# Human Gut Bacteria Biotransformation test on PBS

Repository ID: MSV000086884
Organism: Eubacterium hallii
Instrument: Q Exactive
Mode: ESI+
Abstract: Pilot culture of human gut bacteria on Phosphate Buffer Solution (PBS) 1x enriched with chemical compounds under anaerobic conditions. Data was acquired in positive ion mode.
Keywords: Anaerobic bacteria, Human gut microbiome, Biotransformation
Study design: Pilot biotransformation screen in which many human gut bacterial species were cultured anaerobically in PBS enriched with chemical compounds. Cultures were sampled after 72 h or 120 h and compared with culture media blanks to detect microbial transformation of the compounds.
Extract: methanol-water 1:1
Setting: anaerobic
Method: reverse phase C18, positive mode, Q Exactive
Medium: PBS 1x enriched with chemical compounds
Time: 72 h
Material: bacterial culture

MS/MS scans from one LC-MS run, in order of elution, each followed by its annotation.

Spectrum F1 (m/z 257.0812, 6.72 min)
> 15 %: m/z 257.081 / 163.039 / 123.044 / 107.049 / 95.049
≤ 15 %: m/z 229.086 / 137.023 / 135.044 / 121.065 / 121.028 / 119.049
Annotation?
[M+H]+ of Dihydrodaidzein (C15H12O4); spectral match. O=C1c2ccc(O)cc2OCC1c1ccc(O)cc1 Isomers are not excluded.
Annotated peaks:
- 257.081 = precursor
- 229.086 = C14H13O3+ (CO lost)
- 163.039 = C9H7O3+ (C6H6O lost)
- 137.023 = C7H5O3+ (C8H8O lost)
- 135.044 = C8H7O2+ (C7H6O2 lost)
- 123.044 = C7H7O2+ (C8H6O2 lost)
- 121.065 = C8H9O+ (C7H4O3 lost)
- 121.028 = C7H5O2+ (C8H8O2 lost)
- 107.049 = C7H7O+ (C8H6O3 lost)
- 95.049 = C6H7O+ (C9H6O3 lost)

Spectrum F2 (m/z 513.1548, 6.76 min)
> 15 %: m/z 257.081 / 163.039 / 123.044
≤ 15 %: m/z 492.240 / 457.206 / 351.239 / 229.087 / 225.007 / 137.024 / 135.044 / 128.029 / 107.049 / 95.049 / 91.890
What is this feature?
Ion formula C30H25O8+; adduct and structure open. Estimated probability 0.91.
Annotated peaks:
- 257.081 = C15H13O4+
- 163.039 = C9H7O3+
- 137.024 = C7H5O3+
- 135.044 = C8H7O2+
- 123.044 = C7H7O2+
- 107.049 = C7H7O+
- 95.049 = C6H7O+

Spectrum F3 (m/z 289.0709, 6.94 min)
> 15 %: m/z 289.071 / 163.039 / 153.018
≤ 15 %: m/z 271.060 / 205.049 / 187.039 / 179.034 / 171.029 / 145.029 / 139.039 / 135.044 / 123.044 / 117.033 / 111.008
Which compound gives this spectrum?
Putatively Eriodictyol (C15H12O6, [M+H]+): O=C1CC(c2ccc(O)c(O)c2)Oc2cc(O)cc(O)c21 Ambiguous: O=C1c2cc(O)cc(O)c2OCC1c1ccc(O)c(O)c1 fits too.
Annotated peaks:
- 289.071 = precursor
- 271.060 = C15H11O5+ (H2O lost)
- 205.049 = C11H9O4+ (C4H4O2 lost)
- 187.039 = C11H7O3+ (C4H6O3 lost)
- 179.034 = C9H7O4+ (C6H6O2 lost)
- 171.029 = C7H7O5+ (C8H6O lost)
- 163.039 = C9H7O3+ (C6H6O3 lost)
- 153.018 = C7H5O4+ (C8H8O2 lost)
- 145.029 = C9H5O2+ (C6H8O4 lost)
- 139.039 = C7H7O3+ (C8H6O3 lost)
- 135.044 = C8H7O2+ (C7H6O4 lost)
- 123.044 = C7H7O2+ (C8H6O4 lost)
- 117.033 = C8H5O+ (C7H8O5 lost)
- 111.008 = C5H3O3+ (C10H10O3 lost)

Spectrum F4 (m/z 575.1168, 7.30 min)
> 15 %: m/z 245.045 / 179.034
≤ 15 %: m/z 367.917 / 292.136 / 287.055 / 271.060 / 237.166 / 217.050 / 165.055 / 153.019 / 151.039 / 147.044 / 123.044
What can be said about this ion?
Ion formula C30H23O12+; adduct and structure open. Estimated probability 0.97.
Annotated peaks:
- 271.060 = C15H11O5+
- 245.045 = C13H9O5+
- 179.034 = C9H7O4+
- 153.019 = C7H5O4+
- 123.044 = C7H7O2+

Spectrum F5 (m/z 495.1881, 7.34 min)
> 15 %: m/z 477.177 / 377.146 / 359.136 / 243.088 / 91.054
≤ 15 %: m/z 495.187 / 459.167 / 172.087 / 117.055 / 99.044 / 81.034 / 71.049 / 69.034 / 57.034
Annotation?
Likely formula C25H26N4O7 ([M+H]+, ion C25H27N4O7+). Estimated probability 0.95.
Annotated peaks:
- 495.187 = precursor
- 477.177 = C25H25N4O6+ (H2O lost)
- 459.167 = C25H23N4O5+ (2 H2O lost)
- 377.146 = C17H21N4O6+ (C8H6O lost)
- 359.136 = C17H19N4O5+ (C8H8O2 lost)
- 243.088 = C12H11N4O2+
- 172.087 = C10H10N3+
- 117.055 = C5H9O3+
- 99.044 = C5H7O2+
- 91.054 = C7H7+
- 81.034 = C5H5O+
- 71.049 = C4H7O+
- 69.034 = C4H5O+
- 57.034 = C3H5O+
Possible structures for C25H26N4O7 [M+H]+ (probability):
- Cc1cc2nc3c(=O)[nH]c(=O)nc-3n(CC(O)C(O)C(O)COC(=O)Cc3ccccc3)c2cc1C (in silico): 13%
- something else: 87%
